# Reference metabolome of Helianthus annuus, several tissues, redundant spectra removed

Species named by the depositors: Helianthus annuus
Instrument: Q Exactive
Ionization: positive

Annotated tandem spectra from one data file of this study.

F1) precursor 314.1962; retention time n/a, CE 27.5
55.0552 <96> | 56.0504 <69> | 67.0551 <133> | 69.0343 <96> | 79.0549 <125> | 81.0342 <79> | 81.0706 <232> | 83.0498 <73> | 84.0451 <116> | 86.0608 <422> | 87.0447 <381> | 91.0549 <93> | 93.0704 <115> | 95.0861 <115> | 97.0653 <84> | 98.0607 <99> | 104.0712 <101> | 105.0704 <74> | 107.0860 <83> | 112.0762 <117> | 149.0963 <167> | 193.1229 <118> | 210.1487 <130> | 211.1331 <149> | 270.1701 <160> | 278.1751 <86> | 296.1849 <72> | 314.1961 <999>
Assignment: Composition C16H28NO5+; not identified further. (p = 0.98).
Assigned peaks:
m/z 314.1961 C16H28NO5+ (precursor)
m/z 278.1751 C16H24NO3+ loss of 2 H2O
m/z 270.1701 C14H24NO4+ loss of C2H4O
m/z 211.1331 C12H19O3+
m/z 210.1487 C12H20NO2+
m/z 193.1229 C12H17O2+
m/z 149.0963 C10H13O+
m/z 112.0762 C6H10NO+
m/z 107.0860 C8H11+
m/z 105.0704 C8H9+
m/z 104.0712 C4H10NO2+
m/z 98.0607 C5H8NO+
m/z 97.0653 C6H9O+
m/z 95.0861 C7H11+
m/z 93.0704 C7H9+
m/z 91.0549 C7H7+
m/z 87.0447 C4H7O2+
m/z 86.0608 C4H8NO+
m/z 84.0451 C4H6NO+
m/z 83.0498 C5H7O+
m/z 81.0706 C6H9+
m/z 81.0342 C5H5O+
m/z 79.0549 C6H7+
m/z 69.0343 C4H5O+
m/z 67.0551 C5H7+
m/z 56.0504 C3H6N+
m/z 55.0552 C4H7+

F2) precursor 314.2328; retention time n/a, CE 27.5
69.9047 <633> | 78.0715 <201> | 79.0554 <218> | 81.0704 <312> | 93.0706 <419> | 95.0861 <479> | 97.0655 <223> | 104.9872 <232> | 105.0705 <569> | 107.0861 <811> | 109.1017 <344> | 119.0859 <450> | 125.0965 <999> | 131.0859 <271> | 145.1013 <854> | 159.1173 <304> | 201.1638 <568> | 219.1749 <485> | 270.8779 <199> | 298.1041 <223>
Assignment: Likely formula C17H28O4 ([M+NH4]+, ion C17H32NO4+). (p = 0.96).
Assigned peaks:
m/z 219.1749 C15H23O+ loss of C2H9NO3
m/z 201.1638 C15H21+
m/z 159.1173 C12H15+
m/z 145.1013 C11H13+
m/z 131.0859 C10H11+
m/z 125.0965 C8H13O+
m/z 119.0859 C9H11+
m/z 109.1017 C8H13+
m/z 107.0861 C8H11+
m/z 105.0705 C8H9+
m/z 97.0655 C6H9O+
m/z 95.0861 C7H11+
m/z 93.0706 C7H9+
m/z 81.0704 C6H9+
m/z 79.0554 C6H7+

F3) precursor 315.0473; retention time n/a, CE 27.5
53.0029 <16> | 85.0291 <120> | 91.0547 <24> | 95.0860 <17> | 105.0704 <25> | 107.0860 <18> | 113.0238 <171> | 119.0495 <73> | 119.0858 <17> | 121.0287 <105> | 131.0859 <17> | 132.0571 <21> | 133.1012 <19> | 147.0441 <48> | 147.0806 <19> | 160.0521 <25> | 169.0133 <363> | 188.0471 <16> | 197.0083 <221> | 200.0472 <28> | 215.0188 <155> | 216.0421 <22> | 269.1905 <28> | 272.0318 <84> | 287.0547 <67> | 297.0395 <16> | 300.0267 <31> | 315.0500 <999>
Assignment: Ion formula probably C14H12NaO7+. (p = 0.83).
Assigned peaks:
m/z 315.0500 C14H12NaO7+ (precursor)
m/z 215.0188 C8H7O7+
m/z 197.0083 C8H5O6+
m/z 169.0133 C7H5O5+
m/z 147.0806 C10H11O+
m/z 147.0441 C9H7O2+
m/z 131.0859 C10H11+
m/z 121.0287 C7H5O2+
m/z 119.0495 C8H7O+
m/z 113.0238 C5H5O3+
m/z 105.0704 C8H9+
m/z 91.0547 C7H7+
m/z 85.0291 C4H5O2+
m/z 53.0029 C3HO+

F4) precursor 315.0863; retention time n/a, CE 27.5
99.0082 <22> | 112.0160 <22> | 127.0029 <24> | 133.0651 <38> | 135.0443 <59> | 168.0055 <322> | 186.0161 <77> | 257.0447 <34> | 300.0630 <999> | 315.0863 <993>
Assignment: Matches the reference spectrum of Pectolinarigenin. Formula C17H14O6, ion [M+H]+, structure COc1ccc(-c2cc(=O)c3c(O)c(OC)c(O)cc3o2)cc1.
Assigned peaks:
m/z 315.0863 C17H15O6+ (precursor)
m/z 300.0630 C16H12O6+•
m/z 257.0447 C14H9O5+ loss of C3H6O
m/z 168.0055 C7H4O5+•
m/z 135.0443 C8H7O2+
m/z 133.0651 C9H9O+
m/z 127.0029 C5H3O4+
m/z 99.0082 C4H3O3+

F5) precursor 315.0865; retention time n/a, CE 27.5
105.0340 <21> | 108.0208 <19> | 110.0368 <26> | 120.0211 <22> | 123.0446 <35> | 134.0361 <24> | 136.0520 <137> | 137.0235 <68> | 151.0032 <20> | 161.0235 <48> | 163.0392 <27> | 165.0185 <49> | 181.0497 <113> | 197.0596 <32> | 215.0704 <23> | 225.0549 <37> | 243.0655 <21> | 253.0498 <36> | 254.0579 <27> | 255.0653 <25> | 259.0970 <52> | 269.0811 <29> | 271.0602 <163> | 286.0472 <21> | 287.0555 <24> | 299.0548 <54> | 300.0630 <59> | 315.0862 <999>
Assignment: Likely formula C17H14O6 ([M+H]+, ion C17H15O6+). (p = 0.99).
Assigned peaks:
m/z 315.0862 C17H15O6+ (precursor)
m/z 300.0630 C16H12O6+•
m/z 287.0555 C15H11O6+ loss of C2H4
m/z 286.0472 C15H10O6+•
m/z 271.0602 C15H11O5+ loss of C2H4O
m/z 269.0811 C16H13O4+ loss of CH2O2
m/z 259.0970 C15H15O4+ loss of C2O2
m/z 255.0653 C15H11O4+ loss of C2H4O2
m/z 254.0579 C15H10O4+•
m/z 253.0498 C15H9O4+ loss of C2H6O2
m/z 243.0655 C14H11O4+ loss of C3H4O2
m/z 225.0549 C14H9O3+ loss of C3H6O3
m/z 215.0704 C13H11O3+
m/z 197.0596 C13H9O2+
m/z 181.0497 C9H9O4+
m/z 165.0185 C8H5O4+
m/z 163.0392 C9H7O3+
m/z 161.0235 C9H5O3+
m/z 137.0235 C7H5O3+
m/z 136.0520 C8H8O2+•
m/z 134.0361 C8H6O2+•
m/z 123.0446 C7H7O2+
m/z 120.0211 C7H4O2+•
m/z 110.0368 C6H6O2+•
m/z 108.0208 C6H4O2+•
m/z 105.0340 C7H5O+
Possible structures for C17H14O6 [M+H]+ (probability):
COc1ccc2c(c1OC)OC(=Cc1ccc(O)c(O)c1)C2=O, p=0.16
other, p=0.84

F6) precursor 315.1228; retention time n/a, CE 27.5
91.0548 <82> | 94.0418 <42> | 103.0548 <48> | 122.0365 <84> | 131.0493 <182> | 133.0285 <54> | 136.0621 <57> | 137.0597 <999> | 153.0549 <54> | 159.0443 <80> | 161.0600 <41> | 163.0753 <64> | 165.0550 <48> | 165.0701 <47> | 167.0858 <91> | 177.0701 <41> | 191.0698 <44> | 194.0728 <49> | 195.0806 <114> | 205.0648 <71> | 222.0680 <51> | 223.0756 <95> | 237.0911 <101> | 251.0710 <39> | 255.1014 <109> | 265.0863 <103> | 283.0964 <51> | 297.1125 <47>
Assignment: Composition C18H19O5+; not identified further. (p = 0.99).
Assigned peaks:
m/z 297.1125 C18H17O4+ loss of H2O
m/z 283.0964 C17H15O4+ loss of CH4O
m/z 265.0863 C17H13O3+ loss of CH6O2
m/z 255.1014 C16H15O3+ loss of C2H4O2
m/z 237.0911 C16H13O2+ loss of C2H6O3
m/z 223.0756 C15H11O2+ loss of C3H8O3
m/z 205.0648 C15H9O+
m/z 195.0806 C14H11O+
m/z 177.0701 C14H9+
m/z 167.0858 C13H11+
m/z 165.0701 C13H9+
m/z 165.0550 C9H9O3+
m/z 163.0753 C10H11O2+
m/z 161.0600 C10H9O2+
m/z 159.0443 C10H7O2+
m/z 153.0549 C8H9O3+
m/z 137.0597 C8H9O2+
m/z 133.0285 C8H5O2+
m/z 131.0493 C9H7O+
m/z 103.0548 C8H7+
m/z 91.0548 C7H7+
Possible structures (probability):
COc1cc(C2OCc3cc(O)c(OC)cc3C2CO)ccc1O as [M+H-H2O]+, p=0.06
COc1cc(C2Oc3c(OC)cc(C=O)cc3C2C)ccc1O as [M+H]+, p=0.04
other, p=0.90

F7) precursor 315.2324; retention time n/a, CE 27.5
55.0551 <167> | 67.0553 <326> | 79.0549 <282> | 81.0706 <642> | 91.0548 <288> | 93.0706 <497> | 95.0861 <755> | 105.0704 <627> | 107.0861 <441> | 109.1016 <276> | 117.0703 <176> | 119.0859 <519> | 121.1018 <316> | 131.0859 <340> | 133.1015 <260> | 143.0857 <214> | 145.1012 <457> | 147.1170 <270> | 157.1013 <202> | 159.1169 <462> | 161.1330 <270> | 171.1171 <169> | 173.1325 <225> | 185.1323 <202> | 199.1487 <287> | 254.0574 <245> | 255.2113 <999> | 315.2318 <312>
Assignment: Composition C21H31O2+; not identified further. (p = 1.00).
Assigned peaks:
m/z 315.2318 C21H31O2+ (precursor)
m/z 255.2113 C19H27+ loss of C2H4O2
m/z 199.1487 C15H19+
m/z 185.1323 C14H17+
m/z 173.1325 C13H17+
m/z 171.1171 C13H15+
m/z 161.1330 C12H17+
m/z 159.1169 C12H15+
m/z 157.1013 C12H13+
m/z 147.1170 C11H15+
m/z 145.1012 C11H13+
m/z 143.0857 C11H11+
m/z 133.1015 C10H13+
m/z 131.0859 C10H11+
m/z 121.1018 C9H13+
m/z 119.0859 C9H11+
m/z 117.0703 C9H9+
m/z 109.1016 C8H13+
m/z 107.0861 C8H11+
m/z 105.0704 C8H9+
m/z 95.0861 C7H11+
m/z 93.0706 C7H9+
m/z 91.0548 C7H7+
m/z 81.0706 C6H9+
m/z 79.0549 C6H7+
m/z 67.0553 C5H7+
m/z 55.0551 C4H7+

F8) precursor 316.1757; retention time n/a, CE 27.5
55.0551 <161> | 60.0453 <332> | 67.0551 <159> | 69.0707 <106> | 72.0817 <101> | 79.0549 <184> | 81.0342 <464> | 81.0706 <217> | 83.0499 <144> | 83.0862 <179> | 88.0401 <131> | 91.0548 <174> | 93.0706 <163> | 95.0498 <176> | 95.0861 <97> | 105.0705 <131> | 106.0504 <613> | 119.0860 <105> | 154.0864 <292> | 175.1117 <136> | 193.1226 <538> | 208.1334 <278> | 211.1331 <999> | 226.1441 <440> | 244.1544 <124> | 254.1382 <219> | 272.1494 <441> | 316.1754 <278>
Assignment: Composition C15H26NO6+; not identified further. (p = 1.00).
Assigned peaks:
m/z 316.1754 C15H26NO6+ (precursor)
m/z 272.1494 C13H22NO5+ loss of C2H4O
m/z 244.1544 C12H22NO4+ loss of C3H4O2
m/z 226.1441 C12H20NO3+ loss of C3H6O3
m/z 211.1331 C12H19O3+
m/z 208.1334 C12H18NO2+
m/z 193.1226 C12H17O2+
m/z 175.1117 C12H15O+
m/z 154.0864 C8H12NO2+
m/z 119.0860 C9H11+
m/z 106.0504 C3H8NO3+
m/z 105.0705 C8H9+
m/z 95.0861 C7H11+
m/z 95.0498 C6H7O+
m/z 93.0706 C7H9+
m/z 91.0548 C7H7+
m/z 88.0401 C3H6NO2+
m/z 83.0862 C6H11+
m/z 83.0499 C5H7O+
m/z 81.0706 C6H9+
m/z 81.0342 C5H5O+
m/z 79.0549 C6H7+
m/z 72.0817 C4H10N+
m/z 69.0707 C5H9+
m/z 67.0551 C5H7+
m/z 60.0453 C2H6NO+
m/z 55.0551 C4H7+

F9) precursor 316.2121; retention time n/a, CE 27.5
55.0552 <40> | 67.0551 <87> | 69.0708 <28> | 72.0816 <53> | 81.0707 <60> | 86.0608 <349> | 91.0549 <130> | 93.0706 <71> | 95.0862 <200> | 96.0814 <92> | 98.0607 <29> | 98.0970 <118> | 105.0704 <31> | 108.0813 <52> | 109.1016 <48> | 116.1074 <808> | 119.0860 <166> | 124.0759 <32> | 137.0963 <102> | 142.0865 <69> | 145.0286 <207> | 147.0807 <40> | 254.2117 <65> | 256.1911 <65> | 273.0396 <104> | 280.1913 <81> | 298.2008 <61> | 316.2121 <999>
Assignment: Likely formula C16H29NO5 ([M+H]+, ion C16H30NO5+). (p = 0.74).
Assigned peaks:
m/z 316.2121 C16H30NO5+ (precursor)
m/z 280.1913 C16H26NO3+ loss of 2 H2O
m/z 256.1911 C14H26NO3+ loss of C2H4O2
m/z 254.2117 C15H28NO2+ loss of CH2O3
m/z 147.0807 C10H11O+
m/z 145.0286 C9H5O2+
m/z 142.0865 C7H12NO2+
m/z 137.0963 C9H13O+
m/z 119.0860 C9H11+
m/z 116.1074 C6H14NO+
m/z 109.1016 C8H13+
m/z 108.0813 C7H10N+
m/z 98.0970 C6H12N+
m/z 96.0814 C6H10N+
m/z 95.0862 C7H11+
m/z 93.0706 C7H9+
m/z 91.0549 C7H7+
m/z 86.0608 C4H8NO+
m/z 81.0707 C6H9+
m/z 72.0816 C4H10N+
m/z 67.0551 C5H7+
m/z 55.0552 C4H7+

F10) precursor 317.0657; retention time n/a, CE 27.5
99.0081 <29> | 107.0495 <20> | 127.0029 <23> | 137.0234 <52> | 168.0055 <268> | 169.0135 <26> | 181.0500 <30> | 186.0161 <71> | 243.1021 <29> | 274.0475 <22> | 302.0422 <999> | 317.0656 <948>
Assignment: 6-Methoxyluteolin, C16H12O7, [M+H]+, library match (level 2). SMILES c1c(-c2cc(=O)c3c(O)c(OC)c(O)cc3o2)ccc(O)c1O.
Assigned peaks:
m/z 317.0656 C16H13O7+ (precursor)
m/z 302.0422 C15H10O7+•
m/z 169.0135 C7H5O5+
m/z 168.0055 C7H4O5+•
m/z 137.0234 C7H5O3+
m/z 127.0029 C5H3O4+
m/z 99.0081 C4H3O3+

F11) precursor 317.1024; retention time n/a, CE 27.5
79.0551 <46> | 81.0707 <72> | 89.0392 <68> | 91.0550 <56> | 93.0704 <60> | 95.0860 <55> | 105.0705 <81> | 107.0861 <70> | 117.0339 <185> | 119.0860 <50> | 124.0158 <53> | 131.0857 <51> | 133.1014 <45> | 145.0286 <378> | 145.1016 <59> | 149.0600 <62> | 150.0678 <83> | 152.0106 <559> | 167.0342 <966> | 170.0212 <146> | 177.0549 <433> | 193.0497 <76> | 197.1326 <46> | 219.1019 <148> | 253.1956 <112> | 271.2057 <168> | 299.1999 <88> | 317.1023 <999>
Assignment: C17H17O6+ fits the precursor and fragments; [M+H]+ of C17H16O6. Structure not assigned.
Assigned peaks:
m/z 317.1023 C17H17O6+ (precursor)
m/z 219.1019 C13H15O3+ loss of C4H2O3
m/z 193.0497 C10H9O4+
m/z 177.0549 C10H9O3+
m/z 170.0212 C7H6O5+•
m/z 167.0342 C8H7O4+
m/z 152.0106 C7H4O4+•
m/z 149.0600 C9H9O2+
m/z 145.1016 C11H13+
m/z 145.0286 C9H5O2+
m/z 133.1014 C10H13+
m/z 131.0857 C10H11+
m/z 119.0860 C9H11+
m/z 117.0339 C8H5O+
m/z 107.0861 C8H11+
m/z 105.0705 C8H9+
m/z 95.0860 C7H11+
m/z 93.0704 C7H9+
m/z 91.0550 C7H7+
m/z 89.0392 C7H5+
m/z 81.0707 C6H9+
m/z 79.0551 C6H7+

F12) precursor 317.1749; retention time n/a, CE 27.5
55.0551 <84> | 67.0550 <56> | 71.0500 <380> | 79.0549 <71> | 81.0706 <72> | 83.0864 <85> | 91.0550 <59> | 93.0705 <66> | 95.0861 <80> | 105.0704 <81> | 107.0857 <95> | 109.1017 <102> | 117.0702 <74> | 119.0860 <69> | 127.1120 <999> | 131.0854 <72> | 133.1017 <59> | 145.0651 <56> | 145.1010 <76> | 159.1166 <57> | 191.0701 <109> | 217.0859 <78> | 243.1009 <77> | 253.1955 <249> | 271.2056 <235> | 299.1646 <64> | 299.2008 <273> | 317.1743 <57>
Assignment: Composition C19H25O4+; not identified further. (p = 0.99).
Assigned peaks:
m/z 317.1743 C19H25O4+ (precursor)
m/z 299.1646 C19H23O3+ loss of H2O
m/z 217.0859 C13H13O3+
m/z 191.0701 C11H11O3+
m/z 159.1166 C12H15+
m/z 145.1010 C11H13+
m/z 145.0651 C10H9O+
m/z 133.1017 C10H13+
m/z 131.0854 C10H11+
m/z 127.1120 C8H15O+
m/z 119.0860 C9H11+
m/z 117.0702 C9H9+
m/z 109.1017 C8H13+
m/z 107.0857 C8H11+
m/z 105.0704 C8H9+
m/z 95.0861 C7H11+
m/z 93.0705 C7H9+
m/z 91.0550 C7H7+
m/z 83.0864 C6H11+
m/z 81.0706 C6H9+
m/z 79.0549 C6H7+
m/z 71.0500 C4H7O+
m/z 67.0550 C5H7+
m/z 55.0551 C4H7+

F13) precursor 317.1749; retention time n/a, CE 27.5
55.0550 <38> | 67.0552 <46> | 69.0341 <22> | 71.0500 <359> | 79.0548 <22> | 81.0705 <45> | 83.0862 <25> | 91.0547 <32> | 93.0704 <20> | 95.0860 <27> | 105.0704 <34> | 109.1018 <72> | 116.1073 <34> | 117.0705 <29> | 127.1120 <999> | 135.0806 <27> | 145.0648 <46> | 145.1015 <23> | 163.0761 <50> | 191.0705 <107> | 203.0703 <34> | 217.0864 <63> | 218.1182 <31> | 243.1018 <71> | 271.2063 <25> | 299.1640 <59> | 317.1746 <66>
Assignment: Composition C19H25O4+; not identified further. (p = 0.99).
Assigned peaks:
m/z 317.1746 C19H25O4+ (precursor)
m/z 243.1018 C15H15O3+ loss of C4H10O
m/z 217.0864 C13H13O3+
m/z 191.0705 C11H11O3+
m/z 163.0761 C10H11O2+
m/z 145.0648 C10H9O+
m/z 127.1120 C8H15O+
m/z 109.1018 C8H13+
m/z 81.0705 C6H9+
m/z 71.0500 C4H7O+
m/z 67.0552 C5H7+

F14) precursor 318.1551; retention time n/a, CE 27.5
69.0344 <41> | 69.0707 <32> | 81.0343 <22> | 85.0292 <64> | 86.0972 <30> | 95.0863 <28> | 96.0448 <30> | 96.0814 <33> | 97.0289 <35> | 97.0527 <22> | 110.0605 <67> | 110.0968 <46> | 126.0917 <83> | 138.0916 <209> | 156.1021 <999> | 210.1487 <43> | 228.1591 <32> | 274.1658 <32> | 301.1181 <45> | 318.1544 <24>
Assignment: Likely formula C14H23NO7 ([M+H]+, ion C14H24NO7+). (p = 0.97).
Assigned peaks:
m/z 318.1544 C14H24NO7+ (precursor)
m/z 210.1487 C12H20NO2+
m/z 156.1021 C8H14NO2+
m/z 138.0916 C8H12NO+
m/z 126.0917 C7H12NO+
m/z 110.0968 C7H12N+
m/z 110.0605 C6H8NO+
m/z 85.0292 C4H5O2+
m/z 69.0344 C4H5O+

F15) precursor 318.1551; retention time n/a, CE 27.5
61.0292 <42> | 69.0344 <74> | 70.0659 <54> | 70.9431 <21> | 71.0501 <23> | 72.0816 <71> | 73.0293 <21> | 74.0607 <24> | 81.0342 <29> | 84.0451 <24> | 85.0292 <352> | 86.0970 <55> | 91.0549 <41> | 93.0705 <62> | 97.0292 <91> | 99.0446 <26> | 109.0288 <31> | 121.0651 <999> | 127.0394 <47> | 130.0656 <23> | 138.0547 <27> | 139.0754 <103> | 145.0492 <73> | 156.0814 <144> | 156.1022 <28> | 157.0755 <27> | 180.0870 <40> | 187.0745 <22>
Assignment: Composition C14H24NO7+; not identified further. Likely class: Organooxygen compounds. (p = 1.00).
Assigned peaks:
m/z 180.0870 C6H14NO5+
m/z 156.0814 C11H10N+
m/z 145.0492 C6H9O4+
m/z 139.0754 C8H11O2+
m/z 127.0394 C6H7O3+
m/z 121.0651 C8H9O+
m/z 97.0292 C5H5O2+
m/z 93.0705 C7H9+
m/z 91.0549 C7H7+
m/z 85.0292 C4H5O2+
m/z 69.0344 C4H5O+
m/z 61.0292 C2H5O2+

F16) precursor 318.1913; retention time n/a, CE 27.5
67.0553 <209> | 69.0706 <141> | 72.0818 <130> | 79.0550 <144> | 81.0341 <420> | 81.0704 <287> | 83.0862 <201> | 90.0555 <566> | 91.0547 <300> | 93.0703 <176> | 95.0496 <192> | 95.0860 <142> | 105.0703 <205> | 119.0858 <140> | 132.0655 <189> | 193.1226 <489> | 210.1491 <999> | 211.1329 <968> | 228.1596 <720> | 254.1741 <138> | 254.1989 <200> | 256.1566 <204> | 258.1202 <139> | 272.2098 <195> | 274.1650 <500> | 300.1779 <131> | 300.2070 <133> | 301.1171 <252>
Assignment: Likely formula C15H27NO6 ([M+H]+, ion C15H28NO6+). (p = 0.83).
Assigned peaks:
m/z 274.1650 C13H24NO5+ loss of C2H4O
m/z 228.1596 C12H22NO3+ loss of C3H6O3
m/z 211.1329 C12H19O3+
m/z 210.1491 C12H20NO2+
m/z 193.1226 C12H17O2+
m/z 132.0655 C5H10NO3+
m/z 119.0858 C9H11+
m/z 105.0703 C8H9+
m/z 95.0860 C7H11+
m/z 95.0496 C6H7O+
m/z 93.0703 C7H9+
m/z 91.0547 C7H7+
m/z 90.0555 C3H8NO2+
m/z 83.0862 C6H11+
m/z 81.0704 C6H9+
m/z 81.0341 C5H5O+
m/z 79.0550 C6H7+
m/z 72.0818 C4H10N+
m/z 69.0706 C5H9+
m/z 67.0553 C5H7+

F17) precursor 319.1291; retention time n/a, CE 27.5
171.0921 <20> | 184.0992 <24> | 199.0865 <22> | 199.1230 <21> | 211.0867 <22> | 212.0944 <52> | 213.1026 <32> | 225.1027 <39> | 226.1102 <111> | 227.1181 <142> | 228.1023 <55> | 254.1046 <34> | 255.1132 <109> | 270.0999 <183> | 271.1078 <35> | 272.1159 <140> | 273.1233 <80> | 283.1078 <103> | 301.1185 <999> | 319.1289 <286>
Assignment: Likely formula C16H18N2O5 ([M+H]+, ion C16H19N2O5+). (p = 0.81).
Assigned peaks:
m/z 319.1289 C16H19N2O5+ (precursor)
m/z 301.1185 C16H17N2O4+ loss of H2O
m/z 283.1078 C16H15N2O3+ loss of 2 H2O
m/z 273.1233 C15H17N2O3+ loss of CH2O2
m/z 272.1159 C15H16N2O3+•
m/z 270.0999 C15H14N2O3+•
m/z 255.1132 C15H15N2O2+ loss of CH2O2 + H2O
m/z 228.1023 C14H14NO2+ loss of C2H5NO3
m/z 227.1181 C14H15N2O+ loss of C2H4O4
m/z 226.1102 C14H14N2O+•

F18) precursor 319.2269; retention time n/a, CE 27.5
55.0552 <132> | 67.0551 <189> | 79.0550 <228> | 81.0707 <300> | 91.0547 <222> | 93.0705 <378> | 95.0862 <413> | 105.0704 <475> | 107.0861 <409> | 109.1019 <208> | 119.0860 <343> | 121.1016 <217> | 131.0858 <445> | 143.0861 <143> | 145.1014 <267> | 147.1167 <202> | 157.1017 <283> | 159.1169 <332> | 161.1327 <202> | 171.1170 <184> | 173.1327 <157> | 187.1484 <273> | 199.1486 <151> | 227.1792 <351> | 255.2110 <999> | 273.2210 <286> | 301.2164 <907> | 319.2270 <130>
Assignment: Composition C20H31O3+; not identified further. (p = 0.99).
Assigned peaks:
m/z 319.2270 C20H31O3+ (precursor)
m/z 301.2164 C20H29O2+ loss of H2O
m/z 255.2110 C19H27+ loss of CH2O2 + H2O
m/z 227.1792 C17H23+ loss of C3H8O3
m/z 199.1486 C15H19+
m/z 187.1484 C14H19+
m/z 173.1327 C13H17+
m/z 171.1170 C13H15+
m/z 161.1327 C12H17+
m/z 159.1169 C12H15+
m/z 157.1017 C12H13+
m/z 147.1167 C11H15+
m/z 145.1014 C11H13+
m/z 143.0861 C11H11+
m/z 131.0858 C10H11+
m/z 121.1016 C9H13+
m/z 119.0860 C9H11+
m/z 109.1019 C8H13+
m/z 107.0861 C8H11+
m/z 105.0704 C8H9+
m/z 95.0862 C7H11+
m/z 93.0705 C7H9+
m/z 91.0547 C7H7+
m/z 81.0707 C6H9+
m/z 79.0550 C6H7+
m/z 67.0551 C5H7+
m/z 55.0552 C4H7+

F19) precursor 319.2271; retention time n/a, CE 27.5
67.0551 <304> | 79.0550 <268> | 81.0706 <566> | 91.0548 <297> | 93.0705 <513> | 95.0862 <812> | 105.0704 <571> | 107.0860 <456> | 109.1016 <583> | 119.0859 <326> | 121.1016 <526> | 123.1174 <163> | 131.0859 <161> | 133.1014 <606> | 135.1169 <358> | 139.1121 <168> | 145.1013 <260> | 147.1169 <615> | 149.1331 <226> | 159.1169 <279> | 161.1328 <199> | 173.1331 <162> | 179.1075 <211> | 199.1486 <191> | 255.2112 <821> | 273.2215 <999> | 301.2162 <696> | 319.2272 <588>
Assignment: Composition C20H31O3+; not identified further. (p = 1.00).
Assigned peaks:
m/z 319.2272 C20H31O3+ (precursor)
m/z 301.2162 C20H29O2+ loss of H2O
m/z 273.2215 C19H29O+ loss of CH2O2
m/z 255.2112 C19H27+ loss of CH2O2 + H2O
m/z 199.1486 C15H19+
m/z 179.1075 C11H15O2+
m/z 173.1331 C13H17+
m/z 161.1328 C12H17+
m/z 159.1169 C12H15+
m/z 149.1331 C11H17+
m/z 147.1169 C11H15+
m/z 145.1013 C11H13+
m/z 139.1121 C9H15O+
m/z 135.1169 C10H15+
m/z 133.1014 C10H13+
m/z 131.0859 C10H11+
m/z 123.1174 C9H15+
m/z 121.1016 C9H13+
m/z 119.0859 C9H11+
m/z 109.1016 C8H13+
m/z 107.0860 C8H11+
m/z 105.0704 C8H9+
m/z 95.0862 C7H11+
m/z 93.0705 C7H9+
m/z 91.0548 C7H7+
m/z 81.0706 C6H9+
m/z 79.0550 C6H7+
m/z 67.0551 C5H7+

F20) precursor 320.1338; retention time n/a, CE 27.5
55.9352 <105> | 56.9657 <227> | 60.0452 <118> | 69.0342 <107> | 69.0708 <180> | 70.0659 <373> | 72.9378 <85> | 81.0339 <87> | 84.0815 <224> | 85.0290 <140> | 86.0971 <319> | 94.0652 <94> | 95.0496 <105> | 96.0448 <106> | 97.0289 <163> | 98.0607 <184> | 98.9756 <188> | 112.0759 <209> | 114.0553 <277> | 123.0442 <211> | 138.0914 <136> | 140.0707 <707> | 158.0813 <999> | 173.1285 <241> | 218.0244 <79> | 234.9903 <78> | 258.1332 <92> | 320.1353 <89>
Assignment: Composition C13H22NO8+; not identified further. (p = 1.00).
Assigned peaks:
m/z 320.1353 C13H22NO8+ (precursor)
m/z 158.0813 C7H12NO3+
m/z 140.0707 C7H10NO2+
m/z 138.0914 C8H12NO+
m/z 123.0442 C7H7O2+
m/z 114.0553 C5H8NO2+
m/z 112.0759 C6H10NO+
m/z 98.0607 C5H8NO+
m/z 97.0289 C5H5O2+
m/z 96.0448 C5H6NO+
m/z 95.0496 C6H7O+
m/z 94.0652 C6H8N+
m/z 86.0971 C5H12N+
m/z 85.0290 C4H5O2+
m/z 84.0815 C5H10N+
m/z 81.0339 C5H5O+
m/z 70.0659 C4H8N+
m/z 69.0708 C5H9+
m/z 69.0342 C4H5O+
m/z 60.0452 C2H6NO+

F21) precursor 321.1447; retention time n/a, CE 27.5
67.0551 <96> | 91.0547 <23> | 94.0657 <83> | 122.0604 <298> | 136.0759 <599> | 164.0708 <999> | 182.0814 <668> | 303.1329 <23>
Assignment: Composition C16H21N2O5+; not identified further. (p = 0.98).
Assigned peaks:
m/z 182.0814 C9H12NO3+
m/z 164.0708 C9H10NO2+
m/z 136.0759 C8H10NO+
m/z 122.0604 C7H8NO+
m/z 94.0657 C6H8N+
m/z 67.0551 C5H7+

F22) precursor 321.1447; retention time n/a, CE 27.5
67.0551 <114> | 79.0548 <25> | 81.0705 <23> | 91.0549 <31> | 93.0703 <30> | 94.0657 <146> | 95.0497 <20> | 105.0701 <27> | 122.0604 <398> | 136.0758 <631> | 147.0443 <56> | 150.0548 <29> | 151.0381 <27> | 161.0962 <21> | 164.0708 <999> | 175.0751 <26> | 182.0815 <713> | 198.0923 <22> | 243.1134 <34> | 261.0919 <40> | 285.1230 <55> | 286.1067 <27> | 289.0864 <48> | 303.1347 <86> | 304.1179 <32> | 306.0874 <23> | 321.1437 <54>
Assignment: Composition C16H21N2O5+; not identified further. (p = 0.98).
Assigned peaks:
m/z 321.1437 C16H21N2O5+ (precursor)
m/z 303.1347 C16H19N2O4+ loss of H2O
m/z 182.0815 C9H12NO3+
m/z 164.0708 C9H10NO2+
m/z 147.0443 C9H7O2+
m/z 136.0758 C8H10NO+
m/z 122.0604 C7H8NO+
m/z 94.0657 C6H8N+
m/z 67.0551 C5H7+
